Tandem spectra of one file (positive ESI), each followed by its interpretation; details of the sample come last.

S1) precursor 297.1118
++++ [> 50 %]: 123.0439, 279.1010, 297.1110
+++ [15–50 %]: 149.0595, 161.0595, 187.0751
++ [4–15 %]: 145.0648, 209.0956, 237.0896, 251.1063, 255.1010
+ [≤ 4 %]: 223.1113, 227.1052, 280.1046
Composition C18H17O4+; not identified further. Confidence 1.00. Retention time: 158 s.
Annotated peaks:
297.1110 precursor
279.1010 C18H15O3+ loss of H2O
255.1010 C16H15O3+ loss of C2H2O
251.1063 C17H15O2+ loss of CH2O2
223.1113 C16H15O+ loss of C2H2O3
209.0956 C15H13O+ loss of C3H4O3
187.0751 C12H11O2+ loss of C6H6O2
161.0595 C10H9O2+ loss of C8H8O2
149.0595 C9H9O2+ loss of C9H8O2
145.0648 C10H9O+ loss of C8H8O3
123.0439 C7H7O2+ loss of C11H10O2

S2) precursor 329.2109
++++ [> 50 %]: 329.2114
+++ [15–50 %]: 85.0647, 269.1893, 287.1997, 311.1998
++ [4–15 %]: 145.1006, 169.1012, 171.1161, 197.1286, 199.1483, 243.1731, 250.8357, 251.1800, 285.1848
Composition C21H29O3+; not identified further. Confidence 1.00. Retention time: 159 s.
Annotated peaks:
329.2114 precursor
311.1998 C21H27O2+ loss of H2O
287.1997 C19H27O2+ loss of C2H2O
285.1848 C19H25O2+ loss of C2H4O
269.1893 C19H25O+ loss of C2H4O2
251.1800 C19H23+ loss of C2H6O3
243.1731 C17H23O+ loss of C4H6O2
199.1483 C15H19+ loss of C6H10O3
171.1161 C13H15+ loss of C8H14O3
169.1012 C13H13+ loss of C8H16O3
145.1006 C11H13+ loss of C10H16O3
85.0647 C5H9O+

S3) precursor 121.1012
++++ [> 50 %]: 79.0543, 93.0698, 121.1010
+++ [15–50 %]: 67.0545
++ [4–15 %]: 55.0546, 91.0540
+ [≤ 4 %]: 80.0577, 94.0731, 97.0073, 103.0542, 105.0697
Composition C9H13+; not identified further. Confidence 1.00. Retention time: 159 s.
Annotated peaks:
121.1010 precursor
93.0698 C7H9+ loss of C2H4
91.0540 C7H7+ loss of C2H6
79.0543 C6H7+ loss of C3H6
67.0545 C5H7+ loss of C4H6
55.0546 C4H7+ loss of C5H6

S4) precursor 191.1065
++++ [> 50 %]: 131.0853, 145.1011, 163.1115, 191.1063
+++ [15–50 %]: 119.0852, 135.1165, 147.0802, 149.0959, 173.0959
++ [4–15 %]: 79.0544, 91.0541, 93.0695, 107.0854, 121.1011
Composition C12H15O2+; not identified further. Confidence 1.00. Retention time: 159 s.
Annotated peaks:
191.1063 precursor
173.0959 C12H13O+ loss of H2O
163.1115 C11H15O+ loss of CO
149.0959 C10H13O+ loss of C2H2O
147.0802 C10H11O+ loss of C2H4O
145.1011 C11H13+ loss of CH2O2
135.1165 C10H15+ loss of C2O2
131.0853 C10H11+ loss of C2H4O2
121.1011 C9H13+ loss of C3H2O2
119.0852 C9H11+ loss of C3H4O2
107.0854 C8H11+ loss of C4H4O2
93.0695 C7H9+ loss of C5H6O2
91.0541 C7H7+ loss of C5H8O2
79.0544 C6H7+ loss of C6H8O2

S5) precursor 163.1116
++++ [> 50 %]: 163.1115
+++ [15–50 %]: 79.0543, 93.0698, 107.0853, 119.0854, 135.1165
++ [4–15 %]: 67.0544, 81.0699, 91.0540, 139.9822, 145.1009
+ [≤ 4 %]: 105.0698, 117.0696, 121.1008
Composition C11H15O+; not identified further. Confidence 1.00. Retention time: 159 s.
Annotated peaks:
163.1115 precursor
145.1009 C11H13+ loss of H2O
135.1165 C10H15+ loss of CO
121.1008 C9H13+ loss of C2H2O
119.0854 C9H11+ loss of C2H4O
117.0696 C9H9+ loss of C2H6O
107.0853 C8H11+ loss of C3H4O
105.0698 C8H9+ loss of C3H6O
93.0698 C7H9+ loss of C4H6O
91.0540 C7H7+ loss of C4H8O
81.0699 C6H9+ loss of C5H6O
79.0543 C6H7+ loss of C5H8O
67.0544 C5H7+ loss of C6H8O

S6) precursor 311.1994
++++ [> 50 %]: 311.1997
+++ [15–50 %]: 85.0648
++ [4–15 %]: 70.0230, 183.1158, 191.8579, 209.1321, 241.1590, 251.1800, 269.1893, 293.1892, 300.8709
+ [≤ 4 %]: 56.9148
Composition C21H27O2+; not identified further. Confidence 0.99. Retention time: 160 s.
Annotated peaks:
311.1997 precursor
293.1892 C21H25O+ loss of H2O
269.1893 C19H25O+ loss of C2H2O
251.1800 C19H23+ loss of C2H4O2
241.1590 C17H21O+ loss of C4H6O
209.1321 C16H17+ loss of C5H10O2
183.1158 C14H15+ loss of C7H12O2
85.0648 C5H9O+

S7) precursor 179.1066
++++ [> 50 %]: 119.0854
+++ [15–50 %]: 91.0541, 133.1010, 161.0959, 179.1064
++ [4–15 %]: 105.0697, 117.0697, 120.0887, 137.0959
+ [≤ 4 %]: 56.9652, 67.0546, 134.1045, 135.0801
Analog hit: 3-hydroxy-4,6-nonadienoic acid | CCC=CC=CC(O)CC(=O)O | [M+H-H2O]+ | delta +26.0157 | +C2H2. That gives C11H15O2+. Reads as C2H2 more (two carbons and a double bond). The scaffold is a hypothesis. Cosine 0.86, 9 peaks. Retention time: 162 s.
Annotated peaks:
179.1064 precursor
161.0959 C11H13O+ loss of H2O
137.0959 C9H13O+ loss of C2H2O
135.0801 C9H11O+ loss of C2H4O
133.1010 C10H13+ loss of CH2O2
119.0854 C9H11+ loss of C2H4O2
117.0697 C9H9+ loss of C2H6O2
105.0697 C8H9+ loss of C3H6O2
91.0541 C7H7+ loss of C4H8O2
67.0546 C5H7+ loss of C6H8O2

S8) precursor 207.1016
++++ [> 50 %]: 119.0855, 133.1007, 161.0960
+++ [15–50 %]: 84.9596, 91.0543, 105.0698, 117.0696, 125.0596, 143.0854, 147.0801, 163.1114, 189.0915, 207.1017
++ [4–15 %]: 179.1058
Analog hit: 2-Methyl-3-methoxy-4-phenylbutyric acid | COC(Cc1ccccc1)C(C)C(=O)O | [M+H]+ | delta -2.0157 | -H2. Ion C12H15O3+, neutral C12H14O3. The formula is firmer than the structure. Retention time: 163 s.
Annotated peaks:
207.1017 precursor
189.0915 C12H13O2+ loss of H2O
179.1058 C11H15O2+ loss of CO
163.1114 C11H15O+ loss of CO2
161.0960 C11H13O+ loss of CH2O2
147.0801 C10H11O+ loss of C2H4O2
143.0854 C11H11+ loss of CH2O2 + H2O
133.1007 C10H13+ loss of C2H2O3
119.0855 C9H11+ loss of C3H4O3
117.0696 C9H9+ loss of C3H6O3
105.0698 C8H9+ loss of C4H6O3
91.0543 C7H7+ loss of C5H8O3

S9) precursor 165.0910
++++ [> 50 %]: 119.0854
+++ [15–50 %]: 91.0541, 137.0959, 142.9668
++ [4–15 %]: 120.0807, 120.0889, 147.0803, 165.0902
Composition C10H13O2+; not identified further. Confidence 1.00. Retention time: 163 s.
Annotated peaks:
165.0902 precursor
147.0803 C10H11O+ loss of H2O
137.0959 C9H13O+ loss of CO
119.0854 C9H11+ loss of CH2O2
91.0541 C7H7+ loss of C3H6O2

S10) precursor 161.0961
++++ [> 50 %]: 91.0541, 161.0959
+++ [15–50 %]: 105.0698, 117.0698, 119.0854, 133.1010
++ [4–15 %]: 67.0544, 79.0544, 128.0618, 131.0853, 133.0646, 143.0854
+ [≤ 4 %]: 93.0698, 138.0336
Composition C11H13O+; not identified further. Confidence 1.00. Retention time: 163 s.
Annotated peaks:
161.0959 precursor
143.0854 C11H11+ loss of H2O
133.1010 C10H13+ loss of CO
133.0646 C9H9O+ loss of C2H4
131.0853 C10H11+ loss of CH2O
128.0618 C10H8+•
119.0854 C9H11+ loss of C2H2O
117.0698 C9H9+ loss of C2H4O
105.0698 C8H9+ loss of C3H4O
91.0541 C7H7+ loss of C4H6O
79.0544 C6H7+ loss of C5H6O
67.0544 C5H7+ loss of C6H6O

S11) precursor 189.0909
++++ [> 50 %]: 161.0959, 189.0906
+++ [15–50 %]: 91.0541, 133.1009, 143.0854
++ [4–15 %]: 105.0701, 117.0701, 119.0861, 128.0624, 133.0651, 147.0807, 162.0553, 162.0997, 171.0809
Composition C12H13O2+; not identified further. Confidence 1.00. Co-elutes with S8, which gives this ion as a fragment: possibly formed in the source. Retention time: 163 s.
Annotated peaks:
189.0906 precursor
171.0809 C12H11O+ loss of H2O
161.0959 C11H13O+ loss of CO
147.0807 C10H11O+ loss of C2H2O
143.0854 C11H11+ loss of CH2O2
133.1009 C10H13+ loss of C2O2
133.0651 C9H9O+ loss of C3H4O
119.0861 C9H11+ loss of C3H2O2
117.0701 C9H9+ loss of C3H4O2
105.0701 C8H9+ loss of C4H4O2
91.0541 C7H7+ loss of C5H6O2

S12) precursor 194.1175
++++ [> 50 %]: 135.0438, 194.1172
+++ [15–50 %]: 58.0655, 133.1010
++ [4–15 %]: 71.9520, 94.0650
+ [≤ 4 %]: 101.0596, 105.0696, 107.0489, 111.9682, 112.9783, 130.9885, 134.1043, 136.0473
Composition C11H16NO2+; not identified further. Confidence 1.00. Retention time: 164 s.
Annotated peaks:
194.1172 precursor
135.0438 C8H7O2+ loss of C3H9N
133.1010 C10H13+ loss of CH3NO2
94.0650 C6H8N+ loss of C5H8O2
58.0655 C3H8N+ loss of C8H8O2
Possible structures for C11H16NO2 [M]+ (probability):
(4-carboxyphenyl)methyl-trimethylazanium, C[N+](C)(C)Cc1ccc(C(=O)O)cc1, p=0.18
(3-carboxyphenyl)methyl-trimethylazanium, C[N+](C)(C)Cc1cccc(C(=O)O)c1, p=0.04
something else, p=0.78

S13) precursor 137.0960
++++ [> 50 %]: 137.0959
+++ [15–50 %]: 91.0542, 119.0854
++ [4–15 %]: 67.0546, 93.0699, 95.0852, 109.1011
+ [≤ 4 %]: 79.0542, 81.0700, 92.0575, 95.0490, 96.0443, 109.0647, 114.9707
Composition C9H13O+; not identified further. Confidence 1.00. May be an in-source fragment of S9. Retention time: 164 s.
Annotated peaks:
137.0959 precursor
119.0854 C9H11+ loss of H2O
109.1011 C8H13+ loss of CO
109.0647 C7H9O+ loss of C2H4
95.0852 C7H11+ loss of C2H2O
95.0490 C6H7O+ loss of C3H6
93.0699 C7H9+ loss of C2H4O
91.0542 C7H7+ loss of C2H6O
81.0700 C6H9+ loss of C3H4O
79.0542 C6H7+ loss of C3H6O
67.0546 C5H7+ loss of C4H6O

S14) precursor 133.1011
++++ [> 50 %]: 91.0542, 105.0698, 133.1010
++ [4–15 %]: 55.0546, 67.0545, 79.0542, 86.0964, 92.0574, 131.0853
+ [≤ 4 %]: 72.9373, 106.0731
Composition C10H13+; not identified further. Confidence 1.00. Retention time: 164 s.
Annotated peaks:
133.1010 precursor
105.0698 C8H9+ loss of C2H4
91.0542 C7H7+ loss of C3H6
79.0542 C6H7+ loss of C4H6
67.0545 C5H7+ loss of C5H6
55.0546 C4H7+ loss of C6H6

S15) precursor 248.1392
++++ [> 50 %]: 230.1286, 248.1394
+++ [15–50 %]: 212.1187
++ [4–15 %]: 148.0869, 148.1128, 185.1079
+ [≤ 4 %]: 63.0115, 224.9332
Ion C13H18N3O2+, likely [M+H]+ of C13H17N3O2; structure open. Confidence 0.73. Retention time: 165 s.
Annotated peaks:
248.1394 precursor
230.1286 C13H16N3O+ loss of H2O
212.1187 C13H14N3+ loss of 2 H2O
185.1079 C12H13N2+ loss of CH5NO2
148.1128 C10H14N+ loss of C3H4N2O2
148.0869 C8H10N3+ loss of C5H8O2
Possible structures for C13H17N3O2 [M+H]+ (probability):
OC12ONC(c3ccccn3)C1N1CCC2CC1, p=0.06
5-[(3-cyano-4,6-dimethyl-2-pyridinyl)amino]pentanoic acid, Cc1cc(C)c(C#N)c(NCCCCC(=O)O)n1, p=0.04
something else, p=0.90

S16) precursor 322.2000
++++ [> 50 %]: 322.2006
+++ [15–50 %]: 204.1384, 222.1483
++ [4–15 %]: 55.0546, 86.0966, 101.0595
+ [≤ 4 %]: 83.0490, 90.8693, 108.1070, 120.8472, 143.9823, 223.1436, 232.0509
Composition C18H28NO4+; not identified further. Confidence 1.00. Retention time: 169 s.
Annotated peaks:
322.2006 precursor
222.1483 C13H20NO2+ loss of C5H8O2
204.1384 C13H18NO+ loss of C5H10O3
101.0595 C5H9O2+
86.0966 C5H12N+
83.0490 C5H7O+
55.0546 C4H7+

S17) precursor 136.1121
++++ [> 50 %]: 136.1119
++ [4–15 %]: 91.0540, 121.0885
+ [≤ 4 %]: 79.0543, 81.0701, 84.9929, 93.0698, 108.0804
Composition C9H14N+; not identified further. Confidence 1.00. Retention time: 170 s.
Annotated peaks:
136.1119 precursor
121.0885 C8H11N+•
108.0804 C7H10N+ loss of C2H4
93.0698 C7H9+ loss of C2H5N
91.0540 C7H7+ loss of C2H7N
81.0701 C6H9+ loss of C3H5N
79.0543 C6H7+ loss of C3H7N

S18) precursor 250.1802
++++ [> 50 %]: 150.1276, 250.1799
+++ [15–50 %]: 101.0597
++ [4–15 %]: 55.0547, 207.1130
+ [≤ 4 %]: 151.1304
Composition C15H24NO2+; not identified further. Confidence 1.00. Retention time: 171 s.
Annotated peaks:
250.1799 precursor
150.1276 C10H16N+ loss of C5H8O2
101.0597 C5H9O2+ loss of C10H15N
55.0547 C4H7+ loss of C11H17NO2

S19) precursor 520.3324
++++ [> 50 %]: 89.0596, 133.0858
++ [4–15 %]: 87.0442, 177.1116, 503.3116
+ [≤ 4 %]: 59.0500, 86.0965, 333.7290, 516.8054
undecaethylene glycol, C22H46O12, [M+NH4]+, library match (level 2). SMILES OCCOCCOCCOCCOCCOCCOCCOCCOCCOCCOCCO. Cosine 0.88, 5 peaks. Retention time: 172 s.
Annotated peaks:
177.1116 C8H17O4+ (*CCOCCOCCOCCO)
133.0858 C6H13O3+ (*CCOCCOCCO)
89.0596 C4H9O2+ (*CCOCCO)
87.0442 C4H7O2+

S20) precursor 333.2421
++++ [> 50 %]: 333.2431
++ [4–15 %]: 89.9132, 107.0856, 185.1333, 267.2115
Composition C21H33O3+; not identified further. Confidence 0.93. Retention time: 175 s.
Annotated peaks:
333.2431 precursor
267.2115 C20H27+ loss of CH6O3
107.0856 C8H11+
Possible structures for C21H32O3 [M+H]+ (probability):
C=CC1(C)C=C2C(O)CC3C(C)(C(=O)OC)CCCC3(C)C2CC1, p=0.24
CC12CCC3C(CCC4=CC(OCCO)CCC43C)C1CCC2=O, p=0.09
CCCCC12C=CC3(CCCC3C(=O)CCC1)CC2C(=O)OCC, p=0.05
something else, p=0.62

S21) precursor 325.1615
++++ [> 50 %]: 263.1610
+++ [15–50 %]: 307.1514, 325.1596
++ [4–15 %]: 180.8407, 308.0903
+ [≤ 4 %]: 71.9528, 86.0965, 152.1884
Composition C15H26NaO6+; not identified further. Confidence 0.94. Retention time: 176 s.
Annotated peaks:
325.1596 precursor
307.1514 C15H24NaO5+ loss of H2O
263.1610 C14H24NaO3+ loss of CH2O3

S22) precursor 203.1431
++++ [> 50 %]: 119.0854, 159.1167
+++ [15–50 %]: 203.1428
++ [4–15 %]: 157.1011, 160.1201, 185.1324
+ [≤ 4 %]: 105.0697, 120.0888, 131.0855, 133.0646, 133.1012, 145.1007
Composition C14H19O+; not identified further. Possibly formed in the source. Confidence 0.99. Retention time: 176 s.
Annotated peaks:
203.1428 precursor
185.1324 C14H17+ loss of H2O
159.1167 C12H15+ loss of C2H4O
157.1011 C12H13+ loss of C2H6O
119.0854 C9H11+ loss of C5H8O

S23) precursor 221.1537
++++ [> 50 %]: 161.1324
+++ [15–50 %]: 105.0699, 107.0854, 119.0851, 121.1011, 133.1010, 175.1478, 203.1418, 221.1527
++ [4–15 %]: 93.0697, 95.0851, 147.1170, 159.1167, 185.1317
Composition C14H21O2+; not identified further. Confidence 1.00. Retention time: 177 s.
Annotated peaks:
221.1527 precursor
185.1317 C14H17+ loss of 2 H2O
175.1478 C13H19+ loss of CH2O2
161.1324 C12H17+ loss of C2H4O2
159.1167 C12H15+ loss of C2H6O2
147.1170 C11H15+ loss of C3H6O2
133.1010 C10H13+ loss of C4H8O2
121.1011 C9H13+ loss of C5H8O2
119.0851 C9H11+ loss of C5H10O2
107.0854 C8H11+ loss of C6H10O2
105.0699 C8H9+ loss of C6H12O2
95.0851 C7H11+ loss of C7H10O2
93.0697 C7H9+ loss of C7H12O2

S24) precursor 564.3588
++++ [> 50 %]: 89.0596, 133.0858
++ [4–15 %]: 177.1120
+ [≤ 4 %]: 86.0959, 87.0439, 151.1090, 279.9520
Best structure, with high confidence: dodecaethylene glycol, OCCOCCOCCOCCOCCOCCOCCOCCOCCOCCOCCOCCO (C24H50O13, [M+NH4]+). Likely class: Organooxygen compounds. Confidence 0.96. Retention time: 177 s.
Annotated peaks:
177.1120 C8H17O4+ (*CCOCCOCCOCCO)
133.0858 C6H13O3+ (*CCOCCOCCO)
89.0596 C4H9O2+ (*CCOCCO)
Possible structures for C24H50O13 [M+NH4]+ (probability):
dodecaethylene glycol, OCCOCCOCCOCCOCCOCCOCCOCCOCCOCCOCCOCCO, p=0.96
something else, p=0.04

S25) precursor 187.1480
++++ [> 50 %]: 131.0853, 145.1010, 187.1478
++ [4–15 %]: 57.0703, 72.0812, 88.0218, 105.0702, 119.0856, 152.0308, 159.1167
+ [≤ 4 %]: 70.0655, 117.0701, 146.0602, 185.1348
Composition C14H19+; not identified further. Confidence 1.00. Retention time: 178 s.
Annotated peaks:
187.1478 precursor
159.1167 C12H15+ loss of C2H4
145.1010 C11H13+ loss of C3H6
131.0853 C10H11+ loss of C4H8
119.0856 C9H11+ loss of C5H8
117.0701 C9H9+ loss of C5H10
105.0702 C8H9+ loss of C6H10
57.0703 C4H9+ loss of C10H10

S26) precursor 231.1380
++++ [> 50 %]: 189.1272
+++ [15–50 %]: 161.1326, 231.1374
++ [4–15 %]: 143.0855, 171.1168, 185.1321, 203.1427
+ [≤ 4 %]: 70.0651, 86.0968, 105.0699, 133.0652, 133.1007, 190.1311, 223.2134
Composition C15H19O2+; not identified further. Confidence 1.00. Retention time: 178 s.
Annotated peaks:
231.1374 precursor
203.1427 C14H19O+ loss of CO
189.1272 C13H17O+ loss of C2H2O
185.1321 C14H17+ loss of CH2O2
171.1168 C13H15+ loss of C2H4O2
161.1326 C12H17+ loss of C3H2O2
143.0855 C11H11+ loss of C4H8O2

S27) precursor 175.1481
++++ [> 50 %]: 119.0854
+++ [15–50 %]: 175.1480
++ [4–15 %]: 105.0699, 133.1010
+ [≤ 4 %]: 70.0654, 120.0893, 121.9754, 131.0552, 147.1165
Composition C13H19+; not identified further. Confidence 0.99. Retention time: 179 s.
Annotated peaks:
175.1480 precursor
133.1010 C10H13+ loss of C3H6
119.0854 C9H11+ loss of C4H8
105.0699 C8H9+ loss of C5H10

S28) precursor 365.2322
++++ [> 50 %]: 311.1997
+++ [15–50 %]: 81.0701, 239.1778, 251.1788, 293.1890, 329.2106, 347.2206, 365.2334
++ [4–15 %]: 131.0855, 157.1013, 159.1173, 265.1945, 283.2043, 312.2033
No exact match. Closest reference: a known compound, CC(CCC(=O)O)C1CCC2C3C(=O)C(O)C4CC(O)CCC4(C)C3CCC12C ([M+H]+ 407.2792), shifted by -42.0470 (-C3H6). So [M+H]+ of C21H32O5. The scaffold is a hypothesis. Retention time: 181 s.
Annotated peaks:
365.2334 precursor
347.2206 C21H31O4+ loss of H2O
329.2106 C21H29O3+ loss of 2 H2O
311.1997 C21H27O2+ loss of 3 H2O
293.1890 C21H25O+ loss of H8O4
265.1945 C20H25+ loss of CH8O5
251.1788 C19H23+ loss of C2H10O5
159.1173 C12H15+
157.1013 C12H13+
131.0855 C10H11+
81.0701 C6H9+

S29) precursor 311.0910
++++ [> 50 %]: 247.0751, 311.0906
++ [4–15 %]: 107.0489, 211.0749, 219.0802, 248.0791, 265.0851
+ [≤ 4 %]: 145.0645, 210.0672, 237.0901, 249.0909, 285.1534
Composition C18H15O5+; not identified further. Confidence 1.00. Retention time: 190 s.
Annotated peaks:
311.0906 precursor
265.0851 C17H13O3+ loss of CH2O2
247.0751 C17H11O2+ loss of CH2O2 + H2O
219.0802 C16H11O+ loss of C2H4O4
211.0749 C14H11O2+ loss of C4H4O3
107.0489 C7H7O+

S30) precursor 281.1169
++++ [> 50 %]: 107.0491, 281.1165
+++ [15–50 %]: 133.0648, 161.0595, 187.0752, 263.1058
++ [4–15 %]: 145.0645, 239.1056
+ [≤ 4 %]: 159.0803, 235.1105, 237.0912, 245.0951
Composition C18H17O3+; not identified further. Confidence 1.00. Retention time: 193 s.
Annotated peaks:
281.1165 precursor
263.1058 C18H15O2+ loss of H2O
239.1056 C16H15O2+ loss of C2H2O
187.0752 C12H11O2+ loss of C6H6O
161.0595 C10H9O2+ loss of C8H8O
145.0645 C10H9O+ loss of C8H8O2
133.0648 C9H9O+ loss of C9H8O2
107.0491 C7H7O+ loss of C11H10O2

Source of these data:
Sample origin: Rattus
Acquired on: Q Exactive
Preparation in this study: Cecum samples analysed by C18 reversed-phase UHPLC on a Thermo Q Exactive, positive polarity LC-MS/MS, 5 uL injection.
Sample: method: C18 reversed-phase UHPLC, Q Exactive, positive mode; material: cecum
Title: SEED - Rat Cecum
Keywords: SEED, CMI, rat, cecum
